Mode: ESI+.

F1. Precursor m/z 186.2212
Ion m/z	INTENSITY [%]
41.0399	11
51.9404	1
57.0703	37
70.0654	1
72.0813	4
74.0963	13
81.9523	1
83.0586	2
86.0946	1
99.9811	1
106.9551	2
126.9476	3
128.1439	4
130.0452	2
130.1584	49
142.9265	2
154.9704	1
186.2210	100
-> Composition C12H28N+; not identified further. Class: Organonitrogen compounds.
Peaks: 186.2210 precursor | 130.1584 C8H20N+ (C4H8 lost) | 128.1439 C8H18N+ (C4H10 lost) | 74.0963 C4H12N+ | 72.0813 C4H10N+ | 57.0703 C4H9+

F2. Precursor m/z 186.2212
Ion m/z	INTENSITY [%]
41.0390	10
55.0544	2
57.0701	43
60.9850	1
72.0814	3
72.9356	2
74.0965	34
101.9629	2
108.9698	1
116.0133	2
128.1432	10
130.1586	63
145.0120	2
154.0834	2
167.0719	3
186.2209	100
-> Composition C12H28N+; not identified further. Class: Organonitrogen compounds.
Peaks: 186.2209 precursor | 130.1586 C8H20N+ (C4H8 lost) | 128.1432 C8H18N+ (C4H10 lost) | 74.0965 C4H12N+ | 72.0814 C4H10N+ | 57.0701 C4H9+ | 41.0390 C3H5+

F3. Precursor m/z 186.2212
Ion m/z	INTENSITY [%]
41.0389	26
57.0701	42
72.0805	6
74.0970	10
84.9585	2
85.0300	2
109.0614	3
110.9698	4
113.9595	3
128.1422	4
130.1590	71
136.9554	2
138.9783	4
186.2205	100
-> Composition C12H28N+; not identified further. Class: Organonitrogen compounds.
Peaks: 186.2205 precursor | 130.1590 C8H20N+ (C4H8 lost) | 128.1422 C8H18N+ (C4H10 lost) | 74.0970 C4H12N+ | 72.0805 C4H10N+ | 57.0701 C4H9+ | 41.0389 C3H5+

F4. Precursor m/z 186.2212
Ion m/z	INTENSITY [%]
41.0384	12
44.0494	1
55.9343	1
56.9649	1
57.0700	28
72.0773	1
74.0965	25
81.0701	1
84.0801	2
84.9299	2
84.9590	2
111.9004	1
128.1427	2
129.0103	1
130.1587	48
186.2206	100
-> Composition C12H28N+; not identified further. Class: Organonitrogen compounds.
Peaks: 186.2206 precursor | 130.1587 C8H20N+ (C4H8 lost) | 128.1427 C8H18N+ (C4H10 lost) | 74.0965 C4H12N+ | 57.0700 C4H9+ | 41.0384 C3H5+

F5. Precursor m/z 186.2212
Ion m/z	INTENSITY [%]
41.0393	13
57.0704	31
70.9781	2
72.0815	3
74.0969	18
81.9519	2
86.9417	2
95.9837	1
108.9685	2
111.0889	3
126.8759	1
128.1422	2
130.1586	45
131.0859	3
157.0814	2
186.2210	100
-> Composition C12H28N+; not identified further. Class: Organonitrogen compounds.
Peaks: 186.2210 precursor | 130.1586 C8H20N+ (C4H8 lost) | 74.0969 C4H12N+ | 72.0815 C4H10N+ | 57.0704 C4H9+ | 41.0393 C3H5+

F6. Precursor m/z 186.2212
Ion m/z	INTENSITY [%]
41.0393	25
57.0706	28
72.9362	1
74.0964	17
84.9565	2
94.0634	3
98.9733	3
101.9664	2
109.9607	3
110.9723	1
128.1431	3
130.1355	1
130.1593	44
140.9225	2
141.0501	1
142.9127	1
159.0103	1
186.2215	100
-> Composition C12H28N+; not identified further. Class: Organonitrogen compounds.
Peaks: 186.2215 precursor | 130.1593 C8H20N+ (C4H8 lost) | 128.1431 C8H18N+ (C4H10 lost) | 74.0964 C4H12N+ | 57.0706 C4H9+ | 41.0393 C3H5+

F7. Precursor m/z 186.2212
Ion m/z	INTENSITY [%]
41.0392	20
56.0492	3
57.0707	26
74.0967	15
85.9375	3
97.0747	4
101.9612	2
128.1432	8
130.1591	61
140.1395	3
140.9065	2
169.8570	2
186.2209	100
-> Composition C12H28N+; not identified further. Class: Organonitrogen compounds.
Peaks: 186.2209 precursor | 130.1591 C8H20N+ (C4H8 lost) | 128.1432 C8H18N+ (C4H10 lost) | 74.0967 C4H12N+ | 57.0707 C4H9+ | 41.0392 C3H5+

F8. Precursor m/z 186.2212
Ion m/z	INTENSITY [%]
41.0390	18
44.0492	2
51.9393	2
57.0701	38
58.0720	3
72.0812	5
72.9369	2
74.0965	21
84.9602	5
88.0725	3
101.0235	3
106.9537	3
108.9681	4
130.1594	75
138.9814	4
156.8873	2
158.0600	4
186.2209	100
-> Composition C12H28N+; not identified further. Class: Organonitrogen compounds.
Peaks: 186.2209 precursor | 130.1594 C8H20N+ (C4H8 lost) | 74.0965 C4H12N+ | 72.0812 C4H10N+ | 57.0701 C4H9+ | 41.0390 C3H5+

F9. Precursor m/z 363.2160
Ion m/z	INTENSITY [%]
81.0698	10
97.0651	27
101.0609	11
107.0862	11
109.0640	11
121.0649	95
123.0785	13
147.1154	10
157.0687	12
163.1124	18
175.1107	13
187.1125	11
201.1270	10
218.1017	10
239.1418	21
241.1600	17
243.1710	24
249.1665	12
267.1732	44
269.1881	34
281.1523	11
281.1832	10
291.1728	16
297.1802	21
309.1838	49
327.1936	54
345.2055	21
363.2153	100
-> Tentative: Hydrocortisone (C21H30O5, [M+H]+), CC12CCC(=O)C=C1CCC1C2C(O)CC2(C)C1CCC2(O)C(=O)CO, or a close isomer. Belongs to Lipids and lipid-like molecules > Steroids and steroid derivatives.
Peaks: 363.2153 precursor | 345.2055 C21H29O4+ (H2O lost) | 327.1936 C21H27O3+ (2 H2O lost) | 309.1838 C21H25O2+ (3 H2O lost) | 291.1728 C21H23O+ (H8O4 lost) | 269.1881 C19H25O+ (C2H6O4 lost) | 267.1732 C19H23O+ (C2H8O4 lost) | 201.1270 C14H17O+ | 187.1125 C13H15O+ | 175.1107 C12H15O+ | 163.1124 C11H15O+ | 121.0649 C8H9O+ | 109.0640 C7H9O+ | 97.0651 C6H9O+

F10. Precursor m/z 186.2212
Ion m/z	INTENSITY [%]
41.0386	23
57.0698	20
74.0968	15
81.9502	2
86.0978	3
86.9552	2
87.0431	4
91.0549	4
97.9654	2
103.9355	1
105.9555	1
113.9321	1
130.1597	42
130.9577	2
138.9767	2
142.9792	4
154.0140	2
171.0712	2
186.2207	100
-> Composition C12H28N+; not identified further. Class: Organonitrogen compounds.
Peaks: 186.2207 precursor | 130.1597 C8H20N+ (C4H8 lost) | 74.0968 C4H12N+ | 57.0698 C4H9+ | 41.0386 C3H5+

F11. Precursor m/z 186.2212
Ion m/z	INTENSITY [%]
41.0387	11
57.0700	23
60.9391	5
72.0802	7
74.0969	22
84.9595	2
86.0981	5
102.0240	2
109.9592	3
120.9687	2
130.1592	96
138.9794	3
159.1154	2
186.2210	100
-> Composition C12H28N+; not identified further. Class: Organonitrogen compounds.
Peaks: 186.2210 precursor | 130.1592 C8H20N+ (C4H8 lost) | 74.0969 C4H12N+ | 72.0802 C4H10N+ | 57.0700 C4H9+ | 41.0387 C3H5+

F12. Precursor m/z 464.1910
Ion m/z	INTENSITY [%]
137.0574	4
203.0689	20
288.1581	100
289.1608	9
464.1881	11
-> Ion C23H30NO9+, likely [M+H]+ of C23H29NO9; structure open. Class: Organooxygen compounds.
Possible structures for C23H29NO9 [M+H]+ (probability): COc1cc(C=CC=CC(=O)N2CCCCC2)ccc1OC1OC(C(=O)O)C(O)C(O)C1O (in silico): 0.21 | COc1ccc(C=CC=CC(=O)N2CCCCC2)cc1OC1OC(C(=O)O)C(O)C(O)C1O (in silico): 0.03 | none of these: 0.76
Peaks: 464.1881 precursor | 288.1581 C17H22NO3+ | 203.0689 C12H11O3+

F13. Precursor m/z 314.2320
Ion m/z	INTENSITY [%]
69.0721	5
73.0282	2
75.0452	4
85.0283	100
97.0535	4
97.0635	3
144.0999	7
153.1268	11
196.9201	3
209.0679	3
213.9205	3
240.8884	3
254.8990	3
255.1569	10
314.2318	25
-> Level 3: CAR 10:1 | C17H31NO4 | [M+H]+.
Peaks: 314.2318 precursor | 255.1569 C14H23O4+ (C3H9N lost) | 153.1268 C10H17O+ | 85.0283 C4H5O2+

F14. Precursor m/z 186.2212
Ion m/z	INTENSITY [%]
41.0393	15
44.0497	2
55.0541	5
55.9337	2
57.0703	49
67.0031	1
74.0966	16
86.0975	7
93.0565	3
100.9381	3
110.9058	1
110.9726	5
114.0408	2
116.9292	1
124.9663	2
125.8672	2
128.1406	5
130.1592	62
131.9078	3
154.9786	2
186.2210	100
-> Composition C12H28N+; not identified further. Class: Organonitrogen compounds.
Peaks: 186.2210 precursor | 130.1592 C8H20N+ (C4H8 lost) | 74.0966 C4H12N+ | 57.0703 C4H9+ | 55.0541 C4H7+ | 41.0393 C3H5+

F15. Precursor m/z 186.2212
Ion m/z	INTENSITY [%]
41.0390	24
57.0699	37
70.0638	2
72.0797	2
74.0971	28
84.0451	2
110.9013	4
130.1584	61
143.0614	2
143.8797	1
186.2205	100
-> Composition C12H28N+; not identified further. Class: Organonitrogen compounds.
Peaks: 186.2205 precursor | 130.1584 C8H20N+ (C4H8 lost) | 74.0971 C4H12N+ | 57.0699 C4H9+ | 41.0390 C3H5+

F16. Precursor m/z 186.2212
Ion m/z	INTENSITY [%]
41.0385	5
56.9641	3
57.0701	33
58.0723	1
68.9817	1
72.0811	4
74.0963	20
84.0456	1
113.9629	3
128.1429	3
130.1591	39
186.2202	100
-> Composition C12H28N+; not identified further. Class: Organonitrogen compounds.
Peaks: 186.2202 precursor | 130.1591 C8H20N+ (C4H8 lost) | 128.1429 C8H18N+ (C4H10 lost) | 74.0963 C4H12N+ | 72.0811 C4H10N+ | 57.0701 C4H9+ | 41.0385 C3H5+

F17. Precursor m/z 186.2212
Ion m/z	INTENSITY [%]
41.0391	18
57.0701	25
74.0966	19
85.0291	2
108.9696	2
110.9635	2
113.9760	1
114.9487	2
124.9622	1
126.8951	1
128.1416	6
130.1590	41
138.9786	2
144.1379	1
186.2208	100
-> Composition C12H28N+; not identified further. Class: Organonitrogen compounds.
Peaks: 186.2208 precursor | 130.1590 C8H20N+ (C4H8 lost) | 74.0966 C4H12N+ | 57.0701 C4H9+ | 41.0391 C3H5+

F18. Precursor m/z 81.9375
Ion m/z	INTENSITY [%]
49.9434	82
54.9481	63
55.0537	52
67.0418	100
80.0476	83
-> Unknown.

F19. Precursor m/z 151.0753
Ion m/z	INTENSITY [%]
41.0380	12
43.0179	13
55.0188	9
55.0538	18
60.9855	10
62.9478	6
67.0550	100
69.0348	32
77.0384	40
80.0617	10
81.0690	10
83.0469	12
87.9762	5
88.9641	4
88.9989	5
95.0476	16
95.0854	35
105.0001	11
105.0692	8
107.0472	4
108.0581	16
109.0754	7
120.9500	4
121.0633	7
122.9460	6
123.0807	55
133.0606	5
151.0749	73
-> Composition C9H11O2+; not identified further.
Possible structures for C9H10O2 [M+H]+ (probability): CC1=CC(=O)C(C)=C(C)C1=O: 0.09 | CC=Cc1ccc(C)c(=O)o1 (in silico): 0.03 | none of these: 0.88
Peaks: 151.0749 precursor | 123.0807 C8H11O+ (CO lost) | 105.0692 C8H9+ (CH2O2 lost) | 95.0854 C7H11+ (C2O2 lost) | 81.0690 C6H9+ (C3H2O2 lost) | 77.0384 C6H5+ (C3H6O2 lost) | 67.0550 C5H7+ (C4H4O2 lost) | 55.0538 C4H7+ (C5H4O2 lost) | 55.0188 C3H3O+ (C6H8O lost) | 43.0179 C2H3O+ | 41.0380 C3H5+

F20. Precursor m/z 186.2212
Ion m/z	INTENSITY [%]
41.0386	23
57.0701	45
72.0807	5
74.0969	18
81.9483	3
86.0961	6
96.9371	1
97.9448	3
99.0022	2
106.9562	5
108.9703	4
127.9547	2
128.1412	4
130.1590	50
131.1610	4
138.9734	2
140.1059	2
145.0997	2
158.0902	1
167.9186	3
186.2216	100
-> Composition C12H28N+; not identified further. Class: Organonitrogen compounds.
Peaks: 186.2216 precursor | 130.1590 C8H20N+ (C4H8 lost) | 86.0961 C5H12N+ | 74.0969 C4H12N+ | 72.0807 C4H10N+ | 57.0701 C4H9+ | 41.0386 C3H5+

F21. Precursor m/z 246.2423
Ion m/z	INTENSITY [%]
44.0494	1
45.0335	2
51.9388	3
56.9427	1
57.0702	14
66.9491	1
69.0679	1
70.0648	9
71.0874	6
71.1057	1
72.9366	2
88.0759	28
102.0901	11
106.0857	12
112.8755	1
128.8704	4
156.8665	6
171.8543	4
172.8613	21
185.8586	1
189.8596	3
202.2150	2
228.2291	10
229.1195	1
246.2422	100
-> Composition C14H32NO2+; not identified further.
Possible structures (probability): 2-[decyl(2-hydroxyethyl)amino]ethanol, CCCCCCCCCCN(CCO)CCO as [M+H]+: 0.35 | Myristic acid, CCCCCCCCCCCCCC(=O)O as [M+NH4]+: 0.10 | none of these: 0.55
Peaks: 246.2422 precursor | 202.2150 C12H28NO+ (C2H4O lost) | 106.0857 C4H12NO2+ | 102.0901 C5H12NO+ | 88.0759 C4H10NO+ | 70.0648 C4H8N+ | 57.0702 C4H9+ | 45.0335 C2H5O+ | 44.0494 C2H6N+

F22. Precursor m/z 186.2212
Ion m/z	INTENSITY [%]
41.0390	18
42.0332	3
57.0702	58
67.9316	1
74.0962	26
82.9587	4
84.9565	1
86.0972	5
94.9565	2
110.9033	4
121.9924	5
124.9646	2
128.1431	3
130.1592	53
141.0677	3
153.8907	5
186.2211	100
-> Composition C12H28N+; not identified further. Class: Organonitrogen compounds.
Peaks: 186.2211 precursor | 130.1592 C8H20N+ (C4H8 lost) | 128.1431 C8H18N+ (C4H10 lost) | 86.0972 C5H12N+ | 74.0962 C4H12N+ | 57.0702 C4H9+ | 41.0390 C3H5+

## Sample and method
Species: Homo sapiens
MS platform: 6545 Q-TOF LC/MS
Dataset: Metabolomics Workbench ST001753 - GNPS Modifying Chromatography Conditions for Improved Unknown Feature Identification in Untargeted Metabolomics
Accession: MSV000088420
